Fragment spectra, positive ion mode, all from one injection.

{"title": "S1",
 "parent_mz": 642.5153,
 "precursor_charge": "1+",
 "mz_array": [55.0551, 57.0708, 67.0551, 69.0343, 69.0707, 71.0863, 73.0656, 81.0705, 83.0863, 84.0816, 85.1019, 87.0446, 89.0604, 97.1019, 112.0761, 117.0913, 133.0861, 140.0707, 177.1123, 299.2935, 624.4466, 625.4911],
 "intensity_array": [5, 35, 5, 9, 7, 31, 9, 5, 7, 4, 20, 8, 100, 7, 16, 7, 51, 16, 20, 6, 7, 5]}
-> C33H72NO10+; most likely C33H68O10 as [M+NH4]+. No structure assigned. Likely class: Organooxygen compounds. Estimated probability 0.95. Collision energy 27.5.
Possible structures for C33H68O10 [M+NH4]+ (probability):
CCCCCCCCCCCCCCCOCCOCCOCCOCCOCCOCCOCCOCCOCCO: 0.30
other: 0.70

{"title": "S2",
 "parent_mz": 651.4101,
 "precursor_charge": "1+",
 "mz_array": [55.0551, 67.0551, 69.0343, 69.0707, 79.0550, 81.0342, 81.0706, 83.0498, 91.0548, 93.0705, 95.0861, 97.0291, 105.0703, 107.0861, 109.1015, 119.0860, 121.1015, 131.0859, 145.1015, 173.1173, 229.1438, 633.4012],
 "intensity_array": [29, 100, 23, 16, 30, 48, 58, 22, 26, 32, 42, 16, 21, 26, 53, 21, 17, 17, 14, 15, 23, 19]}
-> Composition C36H59O10+; not identified further. Estimated probability 0.99. Collision energy 27.5.

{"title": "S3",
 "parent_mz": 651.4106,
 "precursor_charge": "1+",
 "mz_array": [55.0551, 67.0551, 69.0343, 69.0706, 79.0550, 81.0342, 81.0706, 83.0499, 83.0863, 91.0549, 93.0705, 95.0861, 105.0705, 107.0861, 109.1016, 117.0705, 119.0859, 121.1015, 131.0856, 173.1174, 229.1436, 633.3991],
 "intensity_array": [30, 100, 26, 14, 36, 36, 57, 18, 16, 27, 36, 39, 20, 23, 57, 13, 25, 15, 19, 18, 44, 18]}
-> Composition C36H59O10+; not identified further. Estimated probability 0.99. Collision energy 27.5.

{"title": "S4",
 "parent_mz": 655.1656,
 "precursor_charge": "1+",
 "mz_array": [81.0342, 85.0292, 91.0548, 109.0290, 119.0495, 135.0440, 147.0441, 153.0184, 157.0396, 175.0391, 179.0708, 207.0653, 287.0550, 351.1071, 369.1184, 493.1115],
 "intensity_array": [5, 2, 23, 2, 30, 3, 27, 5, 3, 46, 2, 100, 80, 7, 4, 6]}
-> C32H31O15+; most likely C32H30O15 as [M+H]+. No structure assigned. Likely class: Flavonoids. Estimated probability 0.98. Collision energy 27.5.
Possible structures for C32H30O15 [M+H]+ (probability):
COc1cc(C=CC(=O)OCC2OC(Oc3cc(O)c4c(=O)cc(-c5ccc(O)c(O)c5)oc4c3)C(O)C(O)C2O)cc(OC)c1O (in silico): 0.14
COc1cc(C=CC(=O)OC2C(CO)OC(Oc3cc4c(O)cc(=O)cc-4oc3-c3ccc(O)c(O)c3)C(O)C2O)cc(OC)c1O: 0.05
COc1cc(C=CC(=O)OCC2OC(Oc3cc4c(=O)cc(O)cc-4oc3-c3ccc(O)c(O)c3)C(O)C(O)C2O)cc(OC)c1O (in silico): 0.05
COc1cc(C=CC(=O)OCC2OC(Oc3cc4oc(-c5ccc(O)cc5)cc(=O)c4c(O)c3O)C(O)C(O)C2O)cc(OC)c1O (in silico): 0.03
other: 0.73

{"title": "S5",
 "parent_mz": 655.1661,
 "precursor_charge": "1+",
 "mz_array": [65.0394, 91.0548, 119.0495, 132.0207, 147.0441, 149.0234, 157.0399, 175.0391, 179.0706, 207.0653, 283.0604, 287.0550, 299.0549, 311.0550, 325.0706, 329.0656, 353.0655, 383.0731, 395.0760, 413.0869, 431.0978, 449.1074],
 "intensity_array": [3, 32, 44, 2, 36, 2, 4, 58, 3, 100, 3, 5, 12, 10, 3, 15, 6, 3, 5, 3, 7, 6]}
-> C32H31O15+; most likely C32H30O15 as [M+H]+. No structure assigned. Likely class: Flavonoids. Estimated probability 0.95. Collision energy 27.5.
Possible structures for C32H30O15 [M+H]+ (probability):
COc1cc(C=CC(=O)OC2C(c3c(O)cc4oc(-c5ccc(O)c(O)c5)cc(=O)c4c3O)OC(CO)C(O)C2O)cc(OC)c1O (in silico): 0.16
COc1cc(C=CC(=O)Oc2cc3oc(-c4ccc(O)c(O)c4)cc(=O)c3c(O)c2C2OC(CO)C(O)C(O)C2O)cc(OC)c1O (in silico): 0.05
other: 0.79

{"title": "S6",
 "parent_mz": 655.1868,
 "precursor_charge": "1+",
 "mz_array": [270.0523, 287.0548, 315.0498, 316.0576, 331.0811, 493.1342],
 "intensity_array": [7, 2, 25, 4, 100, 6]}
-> Composition C29H35O17+; not identified further. Likely class: Flavonoids. Estimated probability 1.00. Collision energy 27.5.

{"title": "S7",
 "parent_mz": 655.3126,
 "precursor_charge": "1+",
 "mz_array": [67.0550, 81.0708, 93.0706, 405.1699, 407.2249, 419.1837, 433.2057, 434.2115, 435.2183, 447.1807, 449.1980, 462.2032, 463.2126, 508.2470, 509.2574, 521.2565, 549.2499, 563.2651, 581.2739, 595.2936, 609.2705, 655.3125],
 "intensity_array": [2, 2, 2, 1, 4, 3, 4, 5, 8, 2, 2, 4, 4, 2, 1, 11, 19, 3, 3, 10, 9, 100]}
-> C37H43N4O7+; most likely C37H42N4O7 as [M+H]+. No structure assigned. Likely class: Tetrapyrroles and derivatives. Estimated probability 0.93. Collision energy 27.5.

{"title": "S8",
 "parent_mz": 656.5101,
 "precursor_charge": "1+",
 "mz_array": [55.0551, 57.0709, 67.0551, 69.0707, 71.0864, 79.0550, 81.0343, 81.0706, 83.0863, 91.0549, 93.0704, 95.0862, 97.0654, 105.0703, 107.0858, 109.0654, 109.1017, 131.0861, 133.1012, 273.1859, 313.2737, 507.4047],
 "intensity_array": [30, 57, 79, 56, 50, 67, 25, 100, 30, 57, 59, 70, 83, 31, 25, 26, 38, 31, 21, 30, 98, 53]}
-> C37H70NO8+; most likely C37H66O8 as [M+NH4]+. No structure assigned. Likely class: Fatty Acyls. Estimated probability 0.99. Collision energy 27.5.
Possible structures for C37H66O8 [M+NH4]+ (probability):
CCCCCCCCCCCCCCCC(=O)OCC(O)COC(=O)CC=CCC1C(O)CC(O)C1C=CC(O)CCCCC: 0.08
Bullatalicin, CCCCCCCCCCC(O)C1CCC(C(O)CCC(O)C2CCC(CCCCCCCC(O)CC3=CC(C)OC3=O)O2)O1: 0.04
other: 0.88

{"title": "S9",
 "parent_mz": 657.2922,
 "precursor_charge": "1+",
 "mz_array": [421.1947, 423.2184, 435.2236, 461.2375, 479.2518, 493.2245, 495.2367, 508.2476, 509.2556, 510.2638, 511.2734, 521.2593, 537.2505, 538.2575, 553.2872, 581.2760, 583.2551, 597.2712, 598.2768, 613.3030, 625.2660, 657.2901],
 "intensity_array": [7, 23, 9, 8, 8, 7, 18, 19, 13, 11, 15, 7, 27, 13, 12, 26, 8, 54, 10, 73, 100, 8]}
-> C36H41N4O8+; most likely C36H40N4O8 as [M+H]+. No structure assigned. Likely class: Tetrapyrroles and derivatives. Estimated probability 0.91. Collision energy 27.5.

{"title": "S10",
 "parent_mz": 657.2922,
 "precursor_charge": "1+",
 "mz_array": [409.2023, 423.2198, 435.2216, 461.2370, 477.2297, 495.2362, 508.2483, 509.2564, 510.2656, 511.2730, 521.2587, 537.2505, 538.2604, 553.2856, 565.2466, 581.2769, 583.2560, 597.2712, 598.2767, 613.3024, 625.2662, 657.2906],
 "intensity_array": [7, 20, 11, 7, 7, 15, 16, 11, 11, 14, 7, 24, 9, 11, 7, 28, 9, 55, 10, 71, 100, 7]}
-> C36H41N4O8+; most likely C36H40N4O8 as [M+H]+. No structure assigned. Likely class: Tetrapyrroles and derivatives. Estimated probability 0.91. Collision energy 27.5.

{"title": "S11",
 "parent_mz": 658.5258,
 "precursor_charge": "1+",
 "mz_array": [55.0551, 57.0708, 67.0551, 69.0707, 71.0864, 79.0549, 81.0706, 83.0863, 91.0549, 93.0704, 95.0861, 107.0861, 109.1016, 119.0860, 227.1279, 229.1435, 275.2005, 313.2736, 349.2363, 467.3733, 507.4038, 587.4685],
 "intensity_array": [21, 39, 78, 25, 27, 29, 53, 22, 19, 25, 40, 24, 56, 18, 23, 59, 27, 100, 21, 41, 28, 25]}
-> C37H72NO8+; most likely C37H68O8 as [M+NH4]+. No structure assigned. Estimated probability 0.93. Collision energy 27.5.

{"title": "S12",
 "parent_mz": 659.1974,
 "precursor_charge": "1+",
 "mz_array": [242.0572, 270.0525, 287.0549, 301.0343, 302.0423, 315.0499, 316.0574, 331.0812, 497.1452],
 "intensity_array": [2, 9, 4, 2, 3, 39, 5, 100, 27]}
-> Best formula C32H34O15 as [M+H]+; not identified further. Collision energy 27.5.

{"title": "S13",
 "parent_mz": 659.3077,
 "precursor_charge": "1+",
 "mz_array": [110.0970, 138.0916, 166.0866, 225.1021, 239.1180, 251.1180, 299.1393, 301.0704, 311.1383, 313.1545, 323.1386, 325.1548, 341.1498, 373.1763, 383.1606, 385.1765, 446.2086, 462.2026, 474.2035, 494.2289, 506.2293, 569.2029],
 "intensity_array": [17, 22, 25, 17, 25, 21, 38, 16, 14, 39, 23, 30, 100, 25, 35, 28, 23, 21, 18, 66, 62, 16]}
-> Composition C36H43N4O8+; not identified further. Estimated probability 0.98. Collision energy 27.5.

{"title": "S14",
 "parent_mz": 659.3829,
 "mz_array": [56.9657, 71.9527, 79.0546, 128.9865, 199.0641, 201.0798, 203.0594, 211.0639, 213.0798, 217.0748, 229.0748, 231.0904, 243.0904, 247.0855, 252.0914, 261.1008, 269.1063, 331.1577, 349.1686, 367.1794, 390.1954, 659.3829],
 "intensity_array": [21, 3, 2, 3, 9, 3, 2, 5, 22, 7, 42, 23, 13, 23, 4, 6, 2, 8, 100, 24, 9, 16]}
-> Unassigned. Collision energy 27.5.

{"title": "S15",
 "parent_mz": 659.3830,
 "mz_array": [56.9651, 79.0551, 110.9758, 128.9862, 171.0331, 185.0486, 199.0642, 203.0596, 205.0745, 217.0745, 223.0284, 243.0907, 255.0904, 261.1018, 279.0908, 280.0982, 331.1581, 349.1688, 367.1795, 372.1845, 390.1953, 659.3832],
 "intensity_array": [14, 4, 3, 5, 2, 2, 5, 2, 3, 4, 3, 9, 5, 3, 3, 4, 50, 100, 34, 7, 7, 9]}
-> No confident match or formula. Collision energy 27.5.

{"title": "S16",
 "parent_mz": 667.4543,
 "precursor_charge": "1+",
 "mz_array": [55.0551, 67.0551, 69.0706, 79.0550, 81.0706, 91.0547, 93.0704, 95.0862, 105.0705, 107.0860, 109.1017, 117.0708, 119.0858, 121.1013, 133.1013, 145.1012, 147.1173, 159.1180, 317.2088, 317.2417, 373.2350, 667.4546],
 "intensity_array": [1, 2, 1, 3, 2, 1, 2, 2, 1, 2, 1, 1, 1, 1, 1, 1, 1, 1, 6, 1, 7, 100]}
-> C39H64NaO7+; most likely C39H64O7 as [M+Na]+. No structure assigned. Estimated probability 0.97. Collision energy 27.5.
Possible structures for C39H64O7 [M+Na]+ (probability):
DG(9D3/9D3/0:0), CCCc1oc(CCCCCCCCC(=O)OCC(CO)OC(=O)CCCCCCCCc2oc(CCC)c(C)c2C)c(C)c1C: 0.41
CCCCCCc1ccc(CCCCCCCC(=O)OCC(O)COC(=O)CCCCCCCc2ccc(CCCCCC)o2)o1: 0.07
CCCc1oc(CCCCCCCCC(=O)OCC(O)COC(=O)CCCCCCCCc2oc(CCC)c(C)c2C)c(C)c1C (in silico): 0.04
other: 0.48

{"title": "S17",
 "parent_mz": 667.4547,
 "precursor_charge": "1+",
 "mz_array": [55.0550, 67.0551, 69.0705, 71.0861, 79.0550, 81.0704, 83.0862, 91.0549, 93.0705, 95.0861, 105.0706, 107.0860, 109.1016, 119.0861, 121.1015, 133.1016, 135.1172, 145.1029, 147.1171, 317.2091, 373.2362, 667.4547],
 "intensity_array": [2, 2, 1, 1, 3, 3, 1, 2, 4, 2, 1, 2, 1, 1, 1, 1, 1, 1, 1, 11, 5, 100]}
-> C39H64NaO7+; most likely C39H64O7 as [M+Na]+. No structure assigned. Estimated probability 0.97. Collision energy 27.5.
Possible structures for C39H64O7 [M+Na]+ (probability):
DG(9D3/9D3/0:0), CCCc1oc(CCCCCCCCC(=O)OCC(CO)OC(=O)CCCCCCCCc2oc(CCC)c(C)c2C)c(C)c1C: 0.41
CCCCCCc1ccc(CCCCCCCC(=O)OCC(O)COC(=O)CCCCCCCc2ccc(CCCCCC)o2)o1: 0.07
CCCc1oc(CCCCCCCCC(=O)OCC(O)COC(=O)CCCCCCCCc2oc(CCC)c(C)c2C)c(C)c1C (in silico): 0.04
other: 0.48

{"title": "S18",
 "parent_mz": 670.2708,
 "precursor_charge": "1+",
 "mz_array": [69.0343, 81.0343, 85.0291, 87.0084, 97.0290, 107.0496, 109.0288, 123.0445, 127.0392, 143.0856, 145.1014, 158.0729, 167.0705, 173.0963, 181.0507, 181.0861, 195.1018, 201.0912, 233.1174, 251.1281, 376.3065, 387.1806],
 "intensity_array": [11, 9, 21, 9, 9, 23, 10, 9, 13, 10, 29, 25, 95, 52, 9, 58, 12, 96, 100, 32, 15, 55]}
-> C31H44NO15+; most likely C31H40O15 as [M+NH4]+. No structure assigned. Likely class: Lignan glycosides. Estimated probability 0.96. Collision energy 27.5.
Possible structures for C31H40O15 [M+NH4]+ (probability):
COc1cc(C2OC(c3cc(OC)c(OC4OC(COC(=O)CC(=O)O)C(O)C(O)C4O)c(OC)c3)C(C)C2C)cc(OC)c1O (in silico): 0.11
other: 0.89

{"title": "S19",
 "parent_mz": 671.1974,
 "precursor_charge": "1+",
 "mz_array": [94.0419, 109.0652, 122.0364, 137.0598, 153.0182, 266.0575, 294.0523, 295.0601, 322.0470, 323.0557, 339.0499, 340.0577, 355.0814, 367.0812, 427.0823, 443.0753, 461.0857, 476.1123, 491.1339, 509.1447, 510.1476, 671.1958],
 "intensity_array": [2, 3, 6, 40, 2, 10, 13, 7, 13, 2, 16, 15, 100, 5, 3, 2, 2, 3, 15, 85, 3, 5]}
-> C33H35O15+; most likely C33H34O15 as [M+H]+. No structure assigned. Estimated probability 0.86. Collision energy 27.5.

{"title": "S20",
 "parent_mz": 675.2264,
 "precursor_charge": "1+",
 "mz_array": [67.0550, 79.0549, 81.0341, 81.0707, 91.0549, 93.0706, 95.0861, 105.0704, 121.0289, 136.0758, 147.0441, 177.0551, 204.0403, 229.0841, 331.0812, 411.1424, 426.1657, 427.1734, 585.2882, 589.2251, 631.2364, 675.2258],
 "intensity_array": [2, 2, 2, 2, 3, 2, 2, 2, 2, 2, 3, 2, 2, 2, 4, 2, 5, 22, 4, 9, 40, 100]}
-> C31H40NaO15+; most likely C31H40O15 as [M+Na]+. No structure assigned. Estimated probability 0.99. Collision energy 27.5.

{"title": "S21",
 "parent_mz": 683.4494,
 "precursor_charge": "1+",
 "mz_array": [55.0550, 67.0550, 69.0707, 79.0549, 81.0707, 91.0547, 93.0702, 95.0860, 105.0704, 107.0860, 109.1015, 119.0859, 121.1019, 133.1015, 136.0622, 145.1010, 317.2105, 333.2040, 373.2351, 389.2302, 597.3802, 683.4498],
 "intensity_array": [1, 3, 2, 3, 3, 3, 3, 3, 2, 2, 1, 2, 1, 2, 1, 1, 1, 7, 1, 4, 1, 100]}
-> C39H64NaO8+; most likely C39H64O8 as [M+Na]+. No structure assigned. Estimated probability 0.92. Collision energy 27.5.

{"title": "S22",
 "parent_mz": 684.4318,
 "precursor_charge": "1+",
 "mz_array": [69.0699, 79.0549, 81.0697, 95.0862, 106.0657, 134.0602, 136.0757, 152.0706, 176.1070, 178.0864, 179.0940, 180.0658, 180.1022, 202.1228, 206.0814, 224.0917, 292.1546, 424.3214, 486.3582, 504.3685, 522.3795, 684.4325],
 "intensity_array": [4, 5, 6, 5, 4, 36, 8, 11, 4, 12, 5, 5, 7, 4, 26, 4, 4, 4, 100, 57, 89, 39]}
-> Ion formula probably C36H62NO11+. Estimated probability 0.78. Collision energy 27.5.

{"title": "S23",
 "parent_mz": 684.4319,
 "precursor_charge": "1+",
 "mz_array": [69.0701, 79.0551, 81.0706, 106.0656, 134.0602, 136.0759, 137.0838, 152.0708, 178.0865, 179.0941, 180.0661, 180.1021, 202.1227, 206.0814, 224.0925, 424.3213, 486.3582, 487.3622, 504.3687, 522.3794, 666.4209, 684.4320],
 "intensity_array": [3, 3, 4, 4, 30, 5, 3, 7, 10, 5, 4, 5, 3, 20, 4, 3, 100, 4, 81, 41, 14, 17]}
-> C36H62NO11+; most likely C36H61NO11 as [M+H]+. No structure assigned. Estimated probability 0.78. Collision energy 27.5.

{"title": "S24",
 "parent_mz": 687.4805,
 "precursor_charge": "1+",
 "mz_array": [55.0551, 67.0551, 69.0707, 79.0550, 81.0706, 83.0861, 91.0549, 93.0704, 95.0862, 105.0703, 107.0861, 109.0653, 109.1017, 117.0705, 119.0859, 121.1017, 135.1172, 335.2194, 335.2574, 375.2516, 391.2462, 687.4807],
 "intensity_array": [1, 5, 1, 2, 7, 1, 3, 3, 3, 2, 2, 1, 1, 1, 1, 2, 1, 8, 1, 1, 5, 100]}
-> C39H68NaO8+; most likely C39H68O8 as [M+Na]+. No structure assigned. Estimated probability 0.95. Collision energy 27.5.

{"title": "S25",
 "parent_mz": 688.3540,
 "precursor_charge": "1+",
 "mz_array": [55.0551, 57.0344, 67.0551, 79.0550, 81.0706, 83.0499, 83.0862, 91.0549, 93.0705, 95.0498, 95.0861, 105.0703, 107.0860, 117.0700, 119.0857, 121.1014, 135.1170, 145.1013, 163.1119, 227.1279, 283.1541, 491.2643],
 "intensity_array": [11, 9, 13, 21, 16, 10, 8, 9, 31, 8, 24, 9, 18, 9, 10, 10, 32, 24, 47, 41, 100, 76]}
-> C33H54NO14+; most likely C33H50O14 as [M+NH4]+. No structure assigned. Estimated probability 0.94. Collision energy 27.5.

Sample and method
Organism listed for the study: Phyllostachys edulis
Acquired on: Q Exactive
Title: Reference metabolome of Phyllostachys edulis, several tissues, redundant spectra removed
